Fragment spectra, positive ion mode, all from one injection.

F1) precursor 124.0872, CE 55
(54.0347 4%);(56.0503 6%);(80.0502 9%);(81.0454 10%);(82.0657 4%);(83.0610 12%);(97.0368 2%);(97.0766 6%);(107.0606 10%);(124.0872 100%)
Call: The ion is C6H10N3+. Eluted at 15.6 min.
Annotated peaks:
  m/z 54.0347 C3H4N+ (loss of C3H6N2)
  m/z 56.0503 C3H6N+ (loss of C3H4N2)
  m/z 80.0502 C5H6N+ (loss of CH4N2)
  m/z 81.0454 C4H5N2+ (loss of C2H5N)
  m/z 82.0657 C5H8N+ (loss of CH2N2)
  m/z 83.0610 C4H7N2+ (loss of C2H3N)
  m/z 97.0766 C5H9N2+ (loss of HCN)
  m/z 107.0606 C6H7N2+ (loss of NH3)
  m/z 124.0872 C6H10N3+ precursor

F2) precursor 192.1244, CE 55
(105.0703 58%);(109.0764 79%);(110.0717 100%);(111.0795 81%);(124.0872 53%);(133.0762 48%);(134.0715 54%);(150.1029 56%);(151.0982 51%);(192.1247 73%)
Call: The ion is C9H14N5+. Eluted at 15.5 min.
Annotated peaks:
  m/z 109.0764 C6H9N2+ (loss of C3H5N3)
  m/z 110.0717 C5H8N3+ (loss of C4H6N2)
  m/z 124.0872 C6H10N3+ (loss of C3H4N2)
  m/z 133.0762 C8H9N2+ (loss of CH5N3)
  m/z 134.0715 C7H8N3+ (loss of C2H6N2)
  m/z 150.1029 C8H12N3+ (loss of CH2N2)
  m/z 151.0982 C7H11N4+ (loss of C2H3N)
  m/z 192.1247 C9H14N5+ precursor

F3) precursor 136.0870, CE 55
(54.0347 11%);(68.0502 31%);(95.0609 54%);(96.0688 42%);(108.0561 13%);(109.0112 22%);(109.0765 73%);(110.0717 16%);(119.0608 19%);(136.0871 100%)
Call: The ion is C7H10N3+. Eluted at 15.6 min.
Annotated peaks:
  m/z 54.0347 C3H4N+ (loss of C4H6N2)
  m/z 68.0502 C4H6N+ (loss of C3H4N2)
  m/z 95.0609 C5H7N2+ (loss of C2H3N)
  m/z 108.0561 C5H6N3+ (loss of C2H4)
  m/z 109.0765 C6H9N2+ (loss of HCN)
  m/z 110.0717 C5H8N3+ (loss of C2H2)
  m/z 119.0608 C7H7N2+ (loss of NH3)
  m/z 136.0871 C7H10N3+ precursor

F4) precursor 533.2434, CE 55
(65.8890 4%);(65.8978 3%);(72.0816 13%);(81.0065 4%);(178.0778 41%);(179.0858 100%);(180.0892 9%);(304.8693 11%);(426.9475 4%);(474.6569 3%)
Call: Likely formula C34H32N2O4 ([M+H]+, ion C34H33N2O4+). Eluted at 15.6 min.
Annotated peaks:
  m/z 72.0816 C4H10N+
  m/z 178.0778 C14H10+•
  m/z 179.0858 C14H11+
Chance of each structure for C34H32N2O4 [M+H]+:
  O=C(NCCCCNC(=O)OCC1c2ccccc2-c2ccccc21)OCC1c2ccccc2-c2ccccc21 (in silico): 23%
  other: 77%

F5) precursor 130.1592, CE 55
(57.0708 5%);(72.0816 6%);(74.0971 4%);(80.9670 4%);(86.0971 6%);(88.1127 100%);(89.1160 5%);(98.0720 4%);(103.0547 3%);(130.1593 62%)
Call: The ion is C8H20N+. Likely class: Organonitrogen compounds. Eluted at 15.7 min.
Annotated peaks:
  m/z 57.0708 C4H9+ (loss of C4H11N)
  m/z 72.0816 C4H10N+ (loss of C4H10)
  m/z 74.0971 C4H12N+ (loss of C4H8)
  m/z 86.0971 C5H12N+ (loss of C3H8)
  m/z 88.1127 C5H14N+ (loss of C3H6)
  m/z 130.1593 C8H20N+ precursor

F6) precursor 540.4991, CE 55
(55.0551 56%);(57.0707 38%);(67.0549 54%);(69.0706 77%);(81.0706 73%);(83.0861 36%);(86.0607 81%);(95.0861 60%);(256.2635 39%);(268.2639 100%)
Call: The ion is C33H66NO4+. Eluted at 15.7 min.
Annotated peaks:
  m/z 55.0551 C4H7+
  m/z 57.0707 C4H9+
  m/z 67.0549 C5H7+
  m/z 69.0706 C5H9+
  m/z 81.0706 C6H9+
  m/z 83.0861 C6H11+
  m/z 86.0607 C4H8NO+
  m/z 95.0861 C7H11+
  m/z 268.2639 C17H34NO+

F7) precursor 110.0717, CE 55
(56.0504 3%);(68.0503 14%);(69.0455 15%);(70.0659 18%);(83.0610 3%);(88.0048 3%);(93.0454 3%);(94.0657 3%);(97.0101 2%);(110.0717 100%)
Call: The ion is C5H8N3+. Eluted at 15.6 min.
Annotated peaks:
  m/z 56.0504 C3H6N+ (loss of C2H2N2)
  m/z 68.0503 C4H6N+ (loss of CH2N2)
  m/z 69.0455 C3H5N2+ (loss of C2H3N)
  m/z 70.0659 C4H8N+ (loss of CN2)
  m/z 83.0610 C4H7N2+ (loss of HCN)
  m/z 93.0454 C5H5N2+ (loss of NH3)
  m/z 110.0717 C5H8N3+ precursor

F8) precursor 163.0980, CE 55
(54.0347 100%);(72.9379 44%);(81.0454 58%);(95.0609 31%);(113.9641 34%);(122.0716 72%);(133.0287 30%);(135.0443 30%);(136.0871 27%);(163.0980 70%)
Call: The ion is C8H11N4+. Eluted at 15.6 min.
Annotated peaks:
  m/z 54.0347 C3H4N+
  m/z 81.0454 C4H5N2+ (loss of C4H6N2)
  m/z 95.0609 C5H7N2+ (loss of C3H4N2)
  m/z 122.0716 C6H8N3+ (loss of C2H3N)
  m/z 136.0871 C7H10N3+ (loss of HCN)
  m/z 163.0980 C8H11N4+ precursor

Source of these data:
Organism: Bacteroides fragilis
Instrument: Thermo Q-Exactive HF
Study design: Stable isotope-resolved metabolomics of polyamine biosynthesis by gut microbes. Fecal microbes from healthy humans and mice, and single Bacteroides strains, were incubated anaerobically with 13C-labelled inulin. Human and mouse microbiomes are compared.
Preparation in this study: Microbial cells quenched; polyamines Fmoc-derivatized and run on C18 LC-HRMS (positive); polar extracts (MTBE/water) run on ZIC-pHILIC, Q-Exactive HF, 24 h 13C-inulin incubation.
Time: 24 h
Strain: ATCC 25285
Treatment: 13C-labelled inulin tracer
Material: microbial cells
Method: Fmoc-derivatization-LC-HRMS
Study: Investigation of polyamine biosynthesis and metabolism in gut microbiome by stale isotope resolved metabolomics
